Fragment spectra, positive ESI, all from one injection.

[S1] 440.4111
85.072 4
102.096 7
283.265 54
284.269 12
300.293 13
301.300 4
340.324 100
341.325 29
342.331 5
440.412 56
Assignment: Likely formula C27H53NO3 ([M+H]+, ion C27H54NO3+). Confidence 0.93. Observed at 354 s.
Ranked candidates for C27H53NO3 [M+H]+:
  CCCCCCCCCCCCCCCC(=O)OCCN1C(C)(C)CC(O)CC1(C)C (in silico) (0.20)
  other (0.80)
Peak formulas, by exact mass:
  283.265 = C18H35O2+ loss of C9H19NO
  340.324 = C21H42NO2+ loss of C6H12O
  440.412 = precursor

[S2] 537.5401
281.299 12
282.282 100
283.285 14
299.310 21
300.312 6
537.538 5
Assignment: Likely formula C34H68N2O2 ([M+H]+, ion C34H69N2O2+). Confidence 1.00. Observed at 404 s.
Ranked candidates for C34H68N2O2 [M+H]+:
  N-[2-(hexadecanoylamino)ethyl]hexadecanamide, CCCCCCCCCCCCCCCC(=O)NCCNC(=O)CCCCCCCCCCCCCCC (0.60)
  other (0.40)
Peak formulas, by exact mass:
  282.282 = C18H36NO+
  537.538 = precursor

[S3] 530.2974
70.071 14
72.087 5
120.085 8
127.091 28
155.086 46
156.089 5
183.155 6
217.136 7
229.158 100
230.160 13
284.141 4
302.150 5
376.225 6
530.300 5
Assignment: Likely formula C27H39N5O6 ([M+H]+, ion C27H40N5O6+). Confidence 0.95. Observed at 220 s.
Ranked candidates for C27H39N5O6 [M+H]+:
  CCC(C)C(NC(=O)C1CCCN1C(=O)C(Cc1ccccc1)NC(=O)C1CCCN1C(=O)CN)C(=O)O (0.49)
  CC(C)CC(NC(=O)C1CCCN1C(=O)C(Cc1ccccc1)NC(=O)C1CCCN1C(=O)CN)C(=O)O (0.21)
  other (0.30)
Peak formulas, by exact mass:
  155.086 = C12H11+
  229.158 = C16H21O+
  302.150 = C16H20N3O3+
  530.300 = precursor

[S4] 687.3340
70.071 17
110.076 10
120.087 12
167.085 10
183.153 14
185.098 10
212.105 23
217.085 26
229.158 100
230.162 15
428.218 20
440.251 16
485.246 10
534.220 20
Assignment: Best formula C35H40F2N10O3 as [M+H]+; not identified further. Observed at 220 s.
Peak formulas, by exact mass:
  110.076 = C4H10F2N+
  183.153 = C12H20F+

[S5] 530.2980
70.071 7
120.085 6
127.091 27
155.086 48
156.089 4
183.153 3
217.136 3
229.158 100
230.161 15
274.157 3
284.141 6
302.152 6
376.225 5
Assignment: Likely formula C27H39N5O6 ([M+H]+, ion C27H40N5O6+). Likely class: Polypeptides. Confidence 0.98. Observed at 212 s.
Ranked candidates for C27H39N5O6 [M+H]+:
  CCC(C)C(NC(=O)C1CCCN1C(=O)C(Cc1ccccc1)NC(=O)C1CCCN1C(=O)CN)C(=O)O (0.49)
  CC(C)CC(NC(=O)C1CCCN1C(=O)C(Cc1ccccc1)NC(=O)C1CCCN1C(=O)CN)C(=O)O (0.21)
  other (0.30)
Peak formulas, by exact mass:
  155.086 = C12H11+
  229.158 = C16H21O+

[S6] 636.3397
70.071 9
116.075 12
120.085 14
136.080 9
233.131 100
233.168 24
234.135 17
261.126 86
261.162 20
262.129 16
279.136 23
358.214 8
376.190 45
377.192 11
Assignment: Likely formula C34H45N5O7 ([M+H]+, ion C34H46N5O7+). Confidence 0.99. Observed at 211 s.
Ranked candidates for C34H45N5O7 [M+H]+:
  CCC(C)C(NC(=O)C(N)Cc1ccccc1)C(=O)N1CCCC1C(=O)NC(Cc1ccc(O)cc1)C(=O)N1CCCC1C(=O)O (in silico) (0.07)
  CC(C)CC(NC(=O)C(N)Cc1ccccc1)C(=O)N1CCCC1C(=O)NC(Cc1ccc(O)cc1)C(=O)N1CCCC1C(=O)O (in silico) (0.05)
  other (0.88)
Peak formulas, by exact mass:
  233.131 = C18H17+
  261.126 = C19H17O+

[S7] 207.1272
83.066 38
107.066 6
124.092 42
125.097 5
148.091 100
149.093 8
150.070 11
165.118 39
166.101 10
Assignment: No confident match or formula. Observed at 514 s.

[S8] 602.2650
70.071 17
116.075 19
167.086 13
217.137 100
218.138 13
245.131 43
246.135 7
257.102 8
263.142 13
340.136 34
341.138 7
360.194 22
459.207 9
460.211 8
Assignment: Likely formula C29H39N5O7S ([M+H]+, ion C29H40N5O7S+). Confidence 0.97. Observed at 229 s.
Ranked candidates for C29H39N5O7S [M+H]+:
  CSCCC(NC(=O)C1CCC(=O)N1)C(=O)N1CCCC1C(=O)NC(Cc1ccccc1)C(=O)N1CCCC1C(=O)O (in silico) (0.22)
  other (0.78)
Peak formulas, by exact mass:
  217.137 = C10H21N2OS+
  340.136 = C20H22NO2S+

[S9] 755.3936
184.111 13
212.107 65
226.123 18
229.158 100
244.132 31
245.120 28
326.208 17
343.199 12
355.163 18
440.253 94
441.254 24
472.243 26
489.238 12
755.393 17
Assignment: Likely formula C33H54N8O12 ([M+H]+, ion C33H55N8O12+). Confidence 0.95. Observed at 199 s.
Peak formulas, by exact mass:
  184.111 = C13H14N+
  212.107 = C14H14NO+
  226.123 = C15H16NO+
  755.393 = precursor

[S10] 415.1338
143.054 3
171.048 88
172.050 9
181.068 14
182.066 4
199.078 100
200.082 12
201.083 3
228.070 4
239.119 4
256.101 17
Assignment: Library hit: nafcillin; C21H22N2O5S; [M+H]+; CCOc1ccc2ccccc2c1C(=O)NC1C(=O)N2C1SC(C)(C)C2C(=O)O. A positional isomer or stereoisomer could give the same spectrum. Belongs to Organic acids and derivatives / Carboxylic acids and derivatives. Observed at 285 s.
Peak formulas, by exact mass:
  143.054 = C7H11OS+
  171.048 = C8H11O2S+
  181.068 = C10H13OS+
  199.078 = C10H15O2S+
  239.119 = C15H15N2O+ loss of C6H8O4S
  256.101 = C12H18NO3S+ loss of C9H5NO2

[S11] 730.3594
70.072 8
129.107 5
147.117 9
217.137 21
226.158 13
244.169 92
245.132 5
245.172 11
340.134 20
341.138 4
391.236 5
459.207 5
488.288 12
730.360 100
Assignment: Likely formula C35H51N7O8S ([M+H]+, ion C35H52N7O8S+). Confidence 0.96. Observed at 202 s.
Ranked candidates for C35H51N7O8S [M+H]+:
  CSCCC(NC(=O)C1CCC(=O)N1)C(=O)N1CCCC1C(=O)NC(Cc1ccccc1)C(=O)N1CCCC1C(=O)NC(CCCCN)C(=O)O (in silico) (0.23)
  other (0.77)
Peak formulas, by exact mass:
  147.117 = C11H15+
  217.137 = C10H21N2OS+
  226.158 = C16H20N+
  730.360 = precursor

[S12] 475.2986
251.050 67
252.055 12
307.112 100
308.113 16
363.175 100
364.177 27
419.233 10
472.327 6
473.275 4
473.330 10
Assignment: Likely formula C28H43O4P ([M+H]+, ion C28H44O4P+). Likely class: Organic phosphoric acids and derivatives. Confidence 0.90. Observed at 466 s.
Ranked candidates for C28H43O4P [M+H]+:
  bis(2,4-ditert-butylphenyl) hydrogen phosphate, CC(C)(C)c1ccc(OP(=O)(O)Oc2ccc(C(C)(C)C)cc2C(C)(C)C)c(C(C)(C)C)c1 (0.30)
  bis(2,6-ditert-butylphenyl) hydrogen phosphate, CC(C)(C)c1cccc(C(C)(C)C)c1OP(=O)(O)Oc1c(C(C)(C)C)cccc1C(C)(C)C (0.07)
  CC(C)(C)CC(C)(C)c1ccc(OP(=O)(O)Oc2ccc(C(C)(C)CC(C)(C)C)cc2)cc1 (0.04)
  bis(3,5-ditert-butylphenyl) hydrogen phosphate, CC(C)(C)c1cc(OP(=O)(O)Oc2cc(C(C)(C)C)cc(C(C)(C)C)c2)cc(C(C)(C)C)c1 (0.03)
  other (0.56)
Peak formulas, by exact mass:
  307.112 = C16H20O4P+ loss of C12H24
  363.175 = C20H28O4P+ loss of C8H16
  419.233 = C24H36O4P+ loss of C4H8

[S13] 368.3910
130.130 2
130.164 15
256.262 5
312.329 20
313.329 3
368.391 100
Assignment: Likely formula C24H49NO ([M+H]+, ion C24H50NO+). Likely class: Fatty Acyls. Confidence 0.98. Observed at 531 s.
Ranked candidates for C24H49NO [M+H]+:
  N,N-dibutylhexadecanamide, CCCCCCCCCCCCCCCC(=O)N(CCCC)CCCC (0.30)
  CCCCCCCCCCCCCCCC(=O)N(CC(C)C)CC(C)C (in silico) (0.06)
  other (0.64)
Peak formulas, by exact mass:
  256.262 = C16H34NO+ loss of C8H16
  312.329 = C20H42NO+ loss of C4H8
  368.391 = precursor

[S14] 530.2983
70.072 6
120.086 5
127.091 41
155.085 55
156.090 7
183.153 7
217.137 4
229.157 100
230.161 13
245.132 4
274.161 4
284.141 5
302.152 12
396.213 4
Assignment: Likely formula C27H39N5O6 ([M+H]+, ion C27H40N5O6+). Likely class: Polypeptides. Confidence 0.98. Observed at 222 s.
Ranked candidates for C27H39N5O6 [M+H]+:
  CCC(C)C(NC(=O)C1CCCN1C(=O)C(Cc1ccccc1)NC(=O)C1CCCN1C(=O)CN)C(=O)O (0.49)
  CC(C)CC(NC(=O)C1CCCN1C(=O)C(Cc1ccccc1)NC(=O)C1CCCN1C(=O)CN)C(=O)O (0.21)
  other (0.30)
Peak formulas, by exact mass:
  155.085 = C12H11+
  245.132 = C19H17+
  284.141 = C16H18N3O2+

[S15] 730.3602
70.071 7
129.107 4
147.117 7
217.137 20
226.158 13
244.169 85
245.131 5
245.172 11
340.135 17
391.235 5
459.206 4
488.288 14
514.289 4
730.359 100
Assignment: Likely formula C35H51N7O8S ([M+H]+, ion C35H52N7O8S+). Confidence 0.96. Observed at 199 s.
Ranked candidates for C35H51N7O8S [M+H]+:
  CSCCC(NC(=O)C1CCC(=O)N1)C(=O)N1CCCC1C(=O)NC(Cc1ccccc1)C(=O)N1CCCC1C(=O)NC(CCCCN)C(=O)O (in silico) (0.23)
  other (0.77)
Peak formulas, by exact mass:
  147.117 = C11H15+
  217.137 = C10H21N2OS+
  226.158 = C16H20N+
  730.359 = precursor

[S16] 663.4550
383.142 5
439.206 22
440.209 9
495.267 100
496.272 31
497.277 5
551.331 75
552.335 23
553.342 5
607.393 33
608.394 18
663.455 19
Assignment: Level 2: Tris(2,4-di-tert-butylphenyl)phosphate | C42H63O4P | [M+H]+ | CC(C)(C)c1ccc(OP(=O)(Oc2ccc(C(C)(C)C)cc2C(C)(C)C)Oc2ccc(C(C)(C)C)cc2C(C)(C)C)c(C(C)(C)C)c1. Observed at 506 s.
Peak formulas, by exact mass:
  383.142 = C22H24O4P+
  439.206 = C26H32O4P+
  495.267 = C30H40O4P+ loss of C12H24
  551.331 = C34H48O4P+ loss of C8H16
  607.393 = C38H56O4P+ loss of C4H8
  663.455 = precursor

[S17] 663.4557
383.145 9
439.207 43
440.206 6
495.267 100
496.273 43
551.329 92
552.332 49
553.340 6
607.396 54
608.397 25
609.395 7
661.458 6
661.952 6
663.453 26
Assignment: Putatively Tris(2,4-di-tert-butylphenyl)phosphate (C42H63O4P, [M+H]+): CC(C)(C)c1ccc(OP(=O)(Oc2ccc(C(C)(C)C)cc2C(C)(C)C)Oc2ccc(C(C)(C)C)cc2C(C)(C)C)c(C(C)(C)C)c1 Regioisomers cannot be ruled out by MS2. Belongs to Organic acids and derivatives > Organic phosphoric acids and derivatives. Observed at 500 s.
Peak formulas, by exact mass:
  439.207 = C26H32O4P+
  495.267 = C30H40O4P+ loss of C12H24
  551.329 = C34H48O4P+ loss of C8H16
  553.340 = C34H50O4P+ loss of C8H14
  607.396 = C38H56O4P+ loss of C4H8
  663.453 = precursor

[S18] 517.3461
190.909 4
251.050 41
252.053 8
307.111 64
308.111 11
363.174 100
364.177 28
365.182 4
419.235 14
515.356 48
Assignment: Likely formula C31H49O4P ([M+H]+, ion C31H50O4P+). Likely class: Organic phosphoric acids and derivatives. Confidence 0.95. Observed at 500 s.
Ranked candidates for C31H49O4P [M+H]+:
  CC(C)OP(=O)(Oc1ccc(C(C)(C)C)cc1C(C)(C)C)Oc1ccc(C(C)(C)C)cc1C(C)(C)C (in silico) (0.14)
  CCCOP(=O)(Oc1ccc(C(C)(C)C)cc1C(C)(C)C)Oc1ccc(C(C)(C)C)cc1C(C)(C)C (in silico) (0.06)
  other (0.80)
Peak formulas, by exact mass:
  307.111 = C16H20O4P+
  363.174 = C20H28O4P+ loss of C11H22
  419.235 = C24H36O4P+ loss of C7H14

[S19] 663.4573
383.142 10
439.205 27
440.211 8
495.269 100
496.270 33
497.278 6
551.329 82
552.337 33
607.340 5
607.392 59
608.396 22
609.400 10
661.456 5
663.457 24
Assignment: Level 2: Tris(2,4-di-tert-butylphenyl)phosphate | C42H63O4P | [M+H]+ | CC(C)(C)c1ccc(OP(=O)(Oc2ccc(C(C)(C)C)cc2C(C)(C)C)Oc2ccc(C(C)(C)C)cc2C(C)(C)C)c(C(C)(C)C)c1. Belongs to Organic acids and derivatives > Organic phosphoric acids and derivatives. Observed at 502 s.
Peak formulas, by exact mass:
  383.142 = C22H24O4P+
  439.205 = C26H32O4P+
  495.269 = C30H40O4P+ loss of C12H24
  551.329 = C34H48O4P+ loss of C8H16
  607.392 = C38H56O4P+ loss of C4H8
  663.457 = precursor

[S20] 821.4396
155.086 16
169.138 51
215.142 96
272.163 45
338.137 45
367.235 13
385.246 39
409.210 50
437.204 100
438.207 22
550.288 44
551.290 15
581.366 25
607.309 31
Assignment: Likely formula C38H60N8O12 ([M+H]+, ion C38H61N8O12+). Likely class: Polypeptides. Confidence 0.93. Observed at 215 s.
Ranked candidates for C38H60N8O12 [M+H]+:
  CC(C)CC(NC(=O)C(NC(=O)C1CCCN1C(=O)C(CCC(=O)O)NC(=O)C1CCC(=O)N1)C(C)C)C(=O)NCC(=O)N1CCCC1C(=O)NC(C(=O)O)C(C)C (in silico) (0.20)
  other (0.80)
Peak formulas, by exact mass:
  155.086 = C12H11+
  215.142 = C15H19O+

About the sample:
Sample origin: Staphylococcus aureus
Acquired on: maXis
Preparation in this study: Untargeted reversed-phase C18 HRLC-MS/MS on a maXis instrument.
Run details: medium: CA-MHB; method: RP-C18 untargeted HRLC-MS/MS, maXis
Project: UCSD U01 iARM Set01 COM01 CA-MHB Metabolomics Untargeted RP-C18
